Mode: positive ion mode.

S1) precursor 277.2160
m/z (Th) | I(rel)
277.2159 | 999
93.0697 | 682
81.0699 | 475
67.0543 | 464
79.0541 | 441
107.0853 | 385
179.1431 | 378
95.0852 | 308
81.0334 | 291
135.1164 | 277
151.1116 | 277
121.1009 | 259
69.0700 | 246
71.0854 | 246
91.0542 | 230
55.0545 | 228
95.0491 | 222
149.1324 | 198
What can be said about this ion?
Composition C18H29O2+; not identified further. Elutes at 463 s.
Assigned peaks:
  277.2159: C18H29O2+ precursor
  179.1431: C12H19O+
  151.1116: C10H15O+
  149.1324: C11H17+
  135.1164: C10H15+
  121.1009: C9H13+
  107.0853: C8H11+
  95.0852: C7H11+
  95.0491: C6H7O+
  93.0697: C7H9+
  91.0542: C7H7+
  81.0699: C6H9+
  81.0334: C5H5O+
  79.0541: C6H7+
  71.0854: C5H11+
  69.0700: C5H9+
  67.0543: C5H7+
  55.0545: C4H7+

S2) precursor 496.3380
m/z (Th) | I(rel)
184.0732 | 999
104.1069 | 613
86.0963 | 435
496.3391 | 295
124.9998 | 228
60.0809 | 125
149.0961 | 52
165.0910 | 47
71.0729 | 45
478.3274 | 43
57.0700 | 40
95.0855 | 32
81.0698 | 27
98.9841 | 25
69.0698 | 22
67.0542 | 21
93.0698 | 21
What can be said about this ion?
Fragments are those of a lysophosphatidylcholine. Mass fits LPC 16:0, C24H50NO7P, as [M+H]+. Branching and the place of the chain on the backbone are not determined. Elutes at 463 s.
Assigned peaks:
  496.3391: C24H51NO7P+ precursor
  478.3274: C24H49NO6P+
  184.0732: C5H15NO4P+
  165.0910: C10H13O2+
  149.0961: C10H13O+
  124.9998: C2H6O4P+
  104.1069: C5H14NO+
  86.0963: C5H12N+
  60.0809: C3H10N+
  57.0700: C4H9+

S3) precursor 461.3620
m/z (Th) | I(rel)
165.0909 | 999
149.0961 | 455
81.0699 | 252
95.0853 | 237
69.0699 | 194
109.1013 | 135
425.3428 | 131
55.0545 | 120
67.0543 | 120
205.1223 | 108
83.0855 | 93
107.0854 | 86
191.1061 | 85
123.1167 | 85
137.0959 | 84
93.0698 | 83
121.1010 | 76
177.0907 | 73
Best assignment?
Composition C29H49O4+; not identified further. Class: Prenol lipids. Elutes at 464 s.
Assigned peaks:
  425.3428: C29H45O2+
  205.1223: C13H17O2+
  191.1061: C12H15O2+
  177.0907: C11H13O2+
  165.0909: C10H13O2+
  149.0961: C10H13O+
  137.0959: C9H13O+
  123.1167: C9H15+
  121.1010: C9H13+
  109.1013: C8H13+
  107.0854: C8H11+
  95.0853: C7H11+
  93.0698: C7H9+
  83.0855: C6H11+
  81.0699: C6H9+
  69.0699: C5H9+
  67.0543: C5H7+
  55.0545: C4H7+

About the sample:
Organism or sample type: Mus musculus
Instrument: Q Exactive
Study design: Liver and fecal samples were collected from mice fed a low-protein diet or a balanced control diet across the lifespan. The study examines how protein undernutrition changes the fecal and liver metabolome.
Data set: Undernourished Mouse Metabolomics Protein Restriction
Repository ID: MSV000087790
